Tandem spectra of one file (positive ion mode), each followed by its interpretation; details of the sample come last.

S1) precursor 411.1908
above 40% of base peak	411.1922 [C23H27N2O5+ (precursor)]
10-40%	150.0549 [C8H8NO2+],229.0970 [C13H13N2O2+],295.1438 [C18H19N2O2+],379.1650 [C22H23N2O4+]
below 10%	188.0703 [C11H10NO2+],190.0855 [C11H12NO2+],214.0721 [C9H12NO5+],215.0812 [C12H11N2O2+],241.0973 [C14H13N2O2+],243.1134 [C14H15N2O2+],347.1376 [C21H19N2O3+],380.1693,409.1751
Call: Likely formula C23H26N2O5 ([M+H]+, ion C23H27N2O5+). (p = 0.92). Eluted at 11.6 min.

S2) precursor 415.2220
above 40% of base peak	190.0861 [C11H12NO2+],415.2227 [C23H31N2O5+ (precursor)]
10-40%	226.1435 [C12H20NO3+],227.1176 [C14H15N2O+],397.2121 [C23H29N2O4+]
below 10%	110.0966 [C7H12N+],162.0906 [C10H12NO+],175.0627 [C10H9NO2+•],191.0895,238.1432 [C13H20NO3+],240.1591 [C13H22NO3+],281.1646 [C18H21N2O+],381.1803 [C22H25N2O4+],398.2154
Call: 7-Hydroxymitragynine, C23H30N2O5, [M+H]+, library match (level 2). SMILES C12CC(C(=COC)C(=O)OC)C(CC)CN1CCC1(O)C2=Nc2cccc(OC)c21. Eluted at 11.6 min.

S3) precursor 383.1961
above 40% of base peak	160.0755 [C10H10NO+],226.1434 [C12H20NO3+]
10-40%	110.0964 [C7H12N+],238.1434 [C13H20NO3+]
below 10%	84.0810,115.0389 [C5H7O3+],129.0545 [C6H9O3+],168.1016 [C9H14NO2+],174.0911 [C11H12NO+],186.0911 [C12H12NO+],188.1067,194.1174 [C11H16NO2+],314.1380 [C18H20NO4+],353.1855 [C21H25N2O3+]
Call: The ion is C22H27N2O4+. May be an in-source fragment. (p = 0.99). Eluted at 11.6 min.

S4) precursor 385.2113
above 40% of base peak	160.0755 [C10H10NO+],385.2119 [C22H29N2O4+ (precursor)]
10-40%	110.0965 [C7H12N+],226.1436 [C12H20NO3+],238.1438 [C13H20NO3+]
below 10%	56.0500 [C3H6N+],129.0546 [C6H9O3+],161.0792,168.1018 [C9H14NO2+],174.0915 [C11H12NO+],186.0909 [C12H12NO+],194.1172 [C11H16NO2+],227.1471,353.1856 [C21H25N2O3+]
Call: The ion is C22H29N2O4+. (p = 1.00). Eluted at 11.6 min.

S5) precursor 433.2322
above 40% of base peak	433.2332 [C23H33N2O6+ (precursor)]
10-40%	268.1542 [C14H22NO4+],397.2118 [C23H29N2O4+],415.2224 [C23H31N2O5+]
below 10%	70.0653 [C4H8N+],98.0601 [C5H8NO+],110.0967 [C7H12N+],152.1066 [C9H14NO+],162.0912 [C10H12NO+],190.0861 [C11H12NO2+],240.1585 [C13H22NO3+],269.1577,310.1645 [C16H24NO5+],416.2247
Call: Likely formula C23H32N2O6 ([M+H]+, ion C23H33N2O6+). (p = 1.00). Eluted at 11.6 min.
Structure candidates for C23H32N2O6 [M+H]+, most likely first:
  CCC1CN2CCC3(O)c4c(cccc4OC)NC3(O)C2CC1C(=COC)C(=O)OC: 0.18
  something else: 0.82

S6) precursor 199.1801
above 40% of base peak	74.0968 [C4H12N+],199.1805 [C11H23N2O+ (precursor)]
10-40%	100.0758 [C5H10NO+]
below 10%	55.0546,72.0447 [C3H6NO+],75.1000,83.0857 [C6H11+],95.0860,101.0791,114.0551,117.1023,146.9612
Call: Likely formula C11H22N2O ([M+H]+, ion C11H23N2O+). Likely class: Organic carbonic acids and derivatives. (p = 0.96). Eluted at 11.6 min.
Structure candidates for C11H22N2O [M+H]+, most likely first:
  3-cyclohexyl-1,1-diethylurea, CCN(CC)C(=O)NC1CCCCC1: 0.20
  something else: 0.80

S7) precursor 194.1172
above 40% of base peak	135.0439 [C8H7O2+],194.1174 [C11H16NO2+ (precursor)]
10-40%	58.0656 [C3H8N+],89.0600
below 10%	71.9522,107.0495 [C7H7O+],107.9600,109.9586,112.9784,130.9889,133.0860,136.0472,153.0909 [C9H13O2+],192.1021
Call: The ion is C11H16NO2+. (p = 1.00). Eluted at 11.7 min.
Structure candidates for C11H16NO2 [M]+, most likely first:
  (4-carboxyphenyl)methyl-trimethylazanium, C[N+](C)(C)Cc1ccc(C(=O)O)cc1: 0.15
  something else: 0.85

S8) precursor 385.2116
above 40% of base peak	160.0756 [C10H10NO+],385.2120 [C22H29N2O4+ (precursor)]
10-40%	110.0965 [C7H12N+],226.1437 [C12H20NO3+]
below 10%	115.0388 [C5H7O3+],129.0548 [C6H9O3+],161.0792,168.1019 [C9H14NO2+],174.0917 [C11H12NO+],186.0915 [C12H12NO+],227.1472,238.1434 [C13H20NO3+],314.1383 [C18H20NO4+],353.1855 [C21H25N2O3+]
Call: The ion is C22H29N2O4+. (p = 1.00). Eluted at 11.7 min.

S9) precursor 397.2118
above 40% of base peak	176.0705 [C10H10NO2+],397.2151 [C23H29N2O4+ (precursor)]
10-40%	108.0808 [C7H10N+],227.1174 [C14H15N2O+],281.1664 [C18H21N2O+],283.1443 [C17H19N2O2+],367.1651 [C21H23N2O4+],381.1806 [C22H25N2O4+]
below 10%	70.0655 [C4H8N+],148.0757 [C9H10NO+],224.1278 [C12H18NO3+],281.1307,293.1280 [C18H17N2O2+],395.1988
Call: Likely formula C23H28N2O4 ([M+H]+, ion C23H29N2O4+). (p = 0.95). Eluted at 11.7 min.

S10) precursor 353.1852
above 40% of base peak	353.1857 [C21H25N2O3+ (precursor)]
below 10%	144.0809 [C10H10N+],197.1072 [C13H13N2+],221.1071 [C15H13N2+],230.1407 [C14H18N2O+•],235.1230 [C16H15N2+],236.1302 [C16H16N2+•],253.1335 [C16H17N2O+],267.1135 [C16H15N2O2+],311.1750 [C19H23N2O2+],321.1599 [C20H21N2O2+],335.1752 [C21H23N2O2+],336.1788,351.1712
Call: Likely formula C21H24N2O3 ([M+H]+, ion C21H25N2O3+). (p = 0.82). Eluted at 11.7 min.

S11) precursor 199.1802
above 40% of base peak	74.0968 [C4H12N+],199.1804 [C11H23N2O+ (precursor)]
10-40%	100.0758 [C5H10NO+]
below 10%	55.0547,72.0447 [C3H6NO+],75.1001,83.0857 [C6H11+],95.0857,101.0793,114.0549,117.1024,139.0390,146.9614
Call: Likely formula C11H22N2O ([M+H]+, ion C11H23N2O+). Likely class: Organic carbonic acids and derivatives. (p = 0.95). Eluted at 11.7 min.
Structure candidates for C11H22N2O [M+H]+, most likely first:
  3-cyclohexyl-1,1-diethylurea, CCN(CC)C(=O)NC1CCCCC1: 0.20
  something else: 0.80

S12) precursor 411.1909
above 40% of base peak	411.1915 [C23H27N2O5+ (precursor)]
10-40%	150.0549 [C8H8NO2+],229.0972 [C13H13N2O2+],295.1440 [C18H19N2O2+],379.1653 [C22H23N2O4+]
below 10%	188.0710 [C11H10NO2+],214.0716 [C9H12NO5+],215.0814 [C12H11N2O2+],241.0970 [C14H13N2O2+],243.1124 [C14H15N2O2+],267.1132 [C16H15N2O2+],269.1281 [C16H17N2O2+],296.1474,380.1701
Call: Likely formula C23H26N2O5 ([M+H]+, ion C23H27N2O5+). (p = 0.92). Eluted at 11.7 min.

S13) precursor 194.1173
above 40% of base peak	135.0440 [C8H7O2+],194.1175 [C11H16NO2+ (precursor)]
10-40%	58.0656 [C3H8N+],89.0600,153.0910 [C9H13O2+]
below 10%	68.9974 [C3HO2+],71.9522,107.0492 [C7H7O+],109.9587,125.0960 [C8H13O+],128.0193,130.9887,133.0859,136.0473
Call: The ion is C11H16NO2+. (p = 0.99). Eluted at 11.7 min.
Structure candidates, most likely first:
  (3-carboxyphenyl)methyl-trimethylazanium, C[N+](C)(C)Cc1cccc(C(=O)O)c1 as [M]+: 0.22
  (4-carboxyphenyl)methyl-trimethylazanium, C[N+](C)(C)Cc1ccc(C(=O)O)cc1 as [M]+: 0.17
  1,3-Benzodioxolylbutanamine, CCC(N)Cc1ccc2c(c1)OCO2 as [M+H]+: 0.11
  C[N+](C)(C)CC(=O)c1ccc(O)cc1 as [M]+ (in silico): 0.03
  something else: 0.47

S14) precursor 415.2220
above 40% of base peak	190.0862 [C11H12NO2+],415.2228 [C23H31N2O5+ (precursor)]
10-40%	226.1439 [C12H20NO3+],227.1178 [C14H15N2O+],397.2123 [C23H29N2O4+]
below 10%	110.0966 [C7H12N+],162.0912 [C10H12NO+],174.0910 [C11H12NO+],175.0626,191.0897,238.1437 [C13H20NO3+],240.1599 [C13H22NO3+],281.1646 [C18H21N2O+],398.2150
Call: Putatively 7-Hydroxymitragynine (C23H30N2O5, [M+H]+): CCC1CN2CCC3(O)C(=Nc4cccc(OC)c43)C2CC1C(=COC)C(=O)OC. Eluted at 11.7 min.

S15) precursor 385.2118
above 40% of base peak	160.0756 [C10H10NO+],385.2123 [C22H29N2O4+ (precursor)]
10-40%	110.0964 [C7H12N+],226.1434 [C12H20NO3+]
below 10%	115.0390 [C5H7O3+],129.0547 [C6H9O3+],161.0793,168.1023 [C9H14NO2+],174.0916 [C11H12NO+],186.0909 [C12H12NO+],188.1066,227.1468,238.1434 [C13H20NO3+],353.1868 [C21H25N2O3+]
Call: The ion is C22H29N2O4+. (p = 1.00). Eluted at 11.7 min.

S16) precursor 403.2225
above 40% of base peak	174.0913 [C11H12NO+],403.2228 [C22H31N2O5+ (precursor)]
10-40%	175.0948,230.1386 [C11H20NO4+],401.2042
below 10%	110.0964 [C7H12N+],159.0682,176.0712,188.1072,193.0497,212.1282 [C11H18NO3+],242.1380 [C12H20NO4+],283.1803,343.2004 [C20H27N2O3+]
Call: Likely formula C22H30N2O5 ([M+H]+, ion C22H31N2O5+). (p = 0.97). Eluted at 11.7 min.

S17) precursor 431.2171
above 40% of base peak	268.1541 [C14H22NO4+],415.2224
10-40%	70.0654 [C4H8N+],98.0602 [C5H8NO+],110.0965 [C7H12N+],152.1068 [C9H14NO+],190.0860 [C11H12NO2+],310.1646 [C16H24NO5+],397.2119,431.2175 [C23H31N2O6+ (precursor)]
below 10%	174.0912 [C11H12NO+],226.1435 [C12H20NO3+],236.1279 [C13H18NO3+],240.1590 [C13H22NO3+]
Call: Likely formula C23H30N2O6 ([M+H]+, ion C23H31N2O6+). (p = 0.96). Eluted at 11.7 min.

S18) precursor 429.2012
above 40% of base peak	206.0813 [C11H12NO3+],429.2027 [C23H29N2O6+ (precursor)]
10-40%	110.0965 [C7H12N+],176.0704 [C10H10NO2+],190.0861 [C11H12NO2+],224.1274 [C12H18NO3+],226.1438 [C12H20NO3+],238.1434 [C13H20NO3+],287.1401 [C16H19N2O3+],315.1706 [C18H23N2O3+],399.1929 [C22H27N2O5+]
below 10%	191.0581 [C10H9NO3+•],236.1280 [C13H18NO3+],239.1506 [C13H21NO3+•]
Call: Likely formula C23H28N2O6 ([M+H]+, ion C23H29N2O6+). (p = 0.94). Eluted at 11.8 min.

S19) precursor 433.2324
above 40% of base peak	433.2332 [C23H33N2O6+ (precursor)]
10-40%	190.0861 [C11H12NO2+],268.1542 [C14H22NO4+],397.2122 [C23H29N2O4+],415.2227 [C23H31N2O5+]
below 10%	70.0655 [C4H8N+],98.0602 [C5H8NO+],110.0964 [C7H12N+],152.1071 [C9H14NO+],178.0852,236.1265,269.1570,310.1644 [C16H24NO5+],416.2240
Call: Likely formula C23H32N2O6 ([M+H]+, ion C23H33N2O6+). Likely class: Indoles and derivatives. (p = 1.00). Eluted at 11.8 min.
Structure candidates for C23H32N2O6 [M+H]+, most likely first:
  CCC1CN2CCC3(O)c4c(cccc4OC)NC3(O)C2CC1C(=COC)C(=O)OC: 0.18
  something else: 0.82

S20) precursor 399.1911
above 40% of base peak	399.1910 [C22H27N2O5+ (precursor)]
10-40%	176.0705 [C10H10NO2+]
below 10%	56.0500 [C3H6N+],70.0655 [C4H8N+],108.0808 [C7H10N+],148.0750 [C9H10NO+],177.0738,192.1017 [C11H14NO2+],217.0968 [C12H13N2O2+],224.1280 [C12H18NO3+],231.1133 [C13H15N2O2+],283.1442 [C17H19N2O2+],367.1648 [C21H23N2O4+],397.2155
Call: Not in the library, but it fragments like Isocorynoxeine (C=CC1CN2CCC3(C(=O)Nc4ccccc43)C2CC1C(=COC)C(=O)OC) offset by +15.9949 = +O. That gives C22H26N2O5 ([M+H]+). The link is tentative. Co-elutes with S18, which gives this ion as a fragment: possibly formed in the source. Eluted at 11.8 min.

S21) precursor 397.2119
above 40% of base peak	176.0705 [C10H10NO2+],397.2152 [C23H29N2O4+ (precursor)]
10-40%	56.0499 [C3H6N+],70.0655 [C4H8N+],108.0808 [C7H10N+],224.1279 [C12H18NO3+],281.1288 [C17H17N2O2+],283.1440 [C17H19N2O2+],293.1279 [C18H17N2O2+],367.1656 [C21H23N2O4+]
below 10%	148.0754 [C9H10NO+],192.1020 [C11H14NO2+],231.1126 [C13H15N2O2+],353.1499 [C20H21N2O4+]
Call: Likely formula C23H28N2O4 ([M+H]+, ion C23H29N2O4+). (p = 0.95). Eluted at 11.8 min.

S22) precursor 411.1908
above 40% of base peak	411.1912 [C23H27N2O5+ (precursor)]
10-40%	150.0548 [C8H8NO2+],229.0970 [C13H13N2O2+],295.1438 [C18H19N2O2+],379.1649 [C22H23N2O4+]
below 10%	188.0711 [C11H10NO2+],190.0862 [C11H12NO2+],214.0719 [C9H12NO5+],215.0813 [C12H11N2O2+],230.1005,241.0975 [C14H13N2O2+],243.1125 [C14H15N2O2+],280.1198 [C14H18NO5+],380.1680
Call: Likely formula C23H26N2O5 ([M+H]+, ion C23H27N2O5+). (p = 0.92). Eluted at 11.8 min.

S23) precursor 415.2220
above 40% of base peak	190.0862 [C11H12NO2+],415.2226 [C23H31N2O5+ (precursor)]
10-40%	226.1433 [C12H20NO3+],227.1177 [C14H15N2O+],238.1435 [C13H20NO3+],397.2118 [C23H29N2O4+]
below 10%	110.0965 [C7H12N+],162.0914 [C10H12NO+],174.0914 [C11H12NO+],175.0627 [C10H9NO2+•],191.0896,240.1592 [C13H22NO3+],281.1650 [C18H21N2O+],398.2153
Call: [M+H]+ of 7-Hydroxymitragynine (C23H30N2O5); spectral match. CCC1CN2CCC3(O)C(=Nc4cccc(OC)c43)C2CC1C(=COC)C(=O)OC Co-elutes with S17, which gives this ion as a fragment: possibly formed in the source. Eluted at 11.8 min.

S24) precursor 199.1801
above 40% of base peak	74.0968 [C4H12N+],199.1805 [C11H23N2O+ (precursor)]
10-40%	100.0759 [C5H10NO+]
below 10%	55.0547,72.0447 [C3H6NO+],75.1001,83.0858 [C6H11+],101.0794,114.0550,117.1023
Call: Likely formula C11H22N2O ([M+H]+, ion C11H23N2O+). (p = 0.95). Eluted at 11.8 min.
Structure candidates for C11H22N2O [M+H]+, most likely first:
  3-cyclohexyl-1,1-diethylurea, CCN(CC)C(=O)NC1CCCCC1: 0.20
  something else: 0.80

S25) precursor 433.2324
above 40% of base peak	433.2332 [C23H33N2O6+ (precursor)]
10-40%	98.0603 [C5H8NO+],190.0862 [C11H12NO2+],268.1542 [C14H22NO4+],397.2116 [C23H29N2O4+],415.2223 [C23H31N2O5+]
below 10%	70.0654 [C4H8N+],110.0965 [C7H12N+],152.1069 [C9H14NO+],240.1592 [C13H22NO3+],269.1571,310.1642 [C16H24NO5+],398.2143,416.2270
Call: Likely formula C23H32N2O6 ([M+H]+, ion C23H33N2O6+). (p = 1.00). Eluted at 11.8 min.
Structure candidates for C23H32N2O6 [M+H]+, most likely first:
  CCC1CN2CCC3(O)c4c(cccc4OC)NC3(O)C2CC1C(=COC)C(=O)OC: 0.18
  something else: 0.82

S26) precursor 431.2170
above 40% of base peak	268.1541 [C14H22NO4+],415.2223
10-40%	70.0654 [C4H8N+],98.0602 [C5H8NO+],110.0965 [C7H12N+],152.1068 [C9H14NO+],190.0860 [C11H12NO2+],310.1645 [C16H24NO5+],397.2118,431.2172 [C23H31N2O6+ (precursor)]
below 10%	174.0913 [C11H12NO+],226.1434 [C12H20NO3+],236.1278 [C13H18NO3+],240.1590 [C13H22NO3+]
Call: Likely formula C23H30N2O6 ([M+H]+, ion C23H31N2O6+). (p = 0.96). Eluted at 11.8 min.

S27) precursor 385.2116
above 40% of base peak	160.0756 [C10H10NO+],385.2127 [C22H29N2O4+ (precursor)]
10-40%	110.0965 [C7H12N+],174.0910 [C11H12NO+],226.1433 [C12H20NO3+],283.1440 [C17H19N2O2+]
below 10%	87.0442 [C4H7O2+],89.0599,161.0793,168.1018 [C9H14NO2+],238.1436 [C13H20NO3+],353.1849 [C21H25N2O3+],369.1431,383.1967
Call: The ion is C22H29N2O4+. (p = 1.00). Eluted at 11.8 min.

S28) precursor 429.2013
above 40% of base peak	206.0812 [C11H12NO3+],429.2021 [C23H29N2O6+ (precursor)]
10-40%	110.0965 [C7H12N+],204.0656 [C11H10NO3+],226.1437 [C12H20NO3+],287.1385 [C16H19N2O3+],399.1912 [C22H27N2O5+]
below 10%	174.0550 [C10H8NO2+],178.0859 [C10H12NO2+],191.0578 [C10H9NO3+•],238.1438 [C13H20NO3+],239.1514 [C13H21NO3+•],313.1547 [C18H21N2O3+],315.1713 [C18H23N2O3+]
Call: Likely formula C23H28N2O6 ([M+H]+, ion C23H29N2O6+). (p = 0.93). Eluted at 11.8 min.

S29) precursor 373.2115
above 40% of base peak	373.2117 [C21H29N2O4+ (precursor)]
10-40%	110.0965 [C7H12N+],160.0755 [C10H10NO+]
below 10%	144.0804 [C10H10N+],161.0790,214.1430 [C11H20NO3+],241.1340 [C15H17N2O+],267.1497 [C17H19N2O+],269.1636 [C17H21N2O+],311.1382 [C18H19N2O3+],355.2015 [C21H27N2O3+],356.2070,371.1583,371.2006
Call: Likely formula C21H28N2O4 ([M+H]+, ion C21H29N2O4+). (p = 0.95). Eluted at 11.8 min.

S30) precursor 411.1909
above 40% of base peak	411.1916 [C23H27N2O5+ (precursor)]
10-40%	150.0548 [C8H8NO2+],229.0969 [C13H13N2O2+],295.1442 [C18H19N2O2+],379.1650 [C22H23N2O4+]
below 10%	188.0702 [C11H10NO2+],190.0858 [C11H12NO2+],214.0717 [C9H12NO5+],215.0807 [C12H11N2O2+],241.0966 [C14H13N2O2+],243.1131 [C14H15N2O2+],269.1292 [C16H17N2O2+],380.1682,409.1772
Call: Likely formula C23H26N2O5 ([M+H]+, ion C23H27N2O5+). (p = 0.92). Eluted at 11.8 min.

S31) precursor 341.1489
above 40% of base peak	283.1439 [C17H19N2O2+],341.1492 [C19H21N2O4+ (precursor)]
10-40%	149.0233 [C8H5O3+],193.0493 [C10H9O4+],281.1017,295.1439 [C18H19N2O2+],301.1407
below 10%	255.0863,255.1129 [C15H15N2O2+],267.1115,268.1202,296.1467,323.1382 [C19H19N2O3+],326.1256
Call: Ion formula probably C19H21N2O4+. (p = 0.81). Eluted at 11.8 min.

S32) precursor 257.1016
above 40% of base peak	119.0492 [C8H7O+],147.0440 [C9H7O2+],165.0545 [C9H9O3+],179.0701 [C10H11O3+],207.0651 [C11H11O4+],225.0756 [C11H13O5+]
10-40%	91.0544 [C7H7+],123.0440 [C7H7O2+],137.0596 [C8H9O2+],151.0389 [C8H7O3+],151.0753 [C9H11O2+],193.0494 [C10H9O4+],211.0602 [C10H11O5+],257.1019 [C12H17O6+ (precursor)]
Call: The ion is C12H17O6+. (p = 1.00). Eluted at 11.9 min.

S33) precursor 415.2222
above 40% of base peak	190.0862 [C11H12NO2+],415.2226 [C23H31N2O5+ (precursor)]
10-40%	227.1177 [C14H15N2O+],397.2118 [C23H29N2O4+]
below 10%	110.0965 [C7H12N+],162.0918 [C10H12NO+],175.0624,191.0893,226.1434 [C12H20NO3+],238.1433 [C13H20NO3+],240.1586 [C13H22NO3+],281.1644 [C18H21N2O+],381.1805 [C22H25N2O4+],398.2159
Call: 7-Hydroxymitragynine, C23H30N2O5, [M+H]+, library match (level 2). SMILES CCC1CN2CCC3(O)C(=Nc4cccc(OC)c43)C2CC1C(=COC)C(=O)OC. Eluted at 11.9 min.

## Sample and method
Species: Mitragyna speciosa
Instrument: Q Exactive Plus
Method: positive mode, Q Exactive Plus
Strain: red vein
Material: leaf
Data set: Mitragyna speciosa alkaloid fraction from MeOH crude extract
Keywords: Natural Product
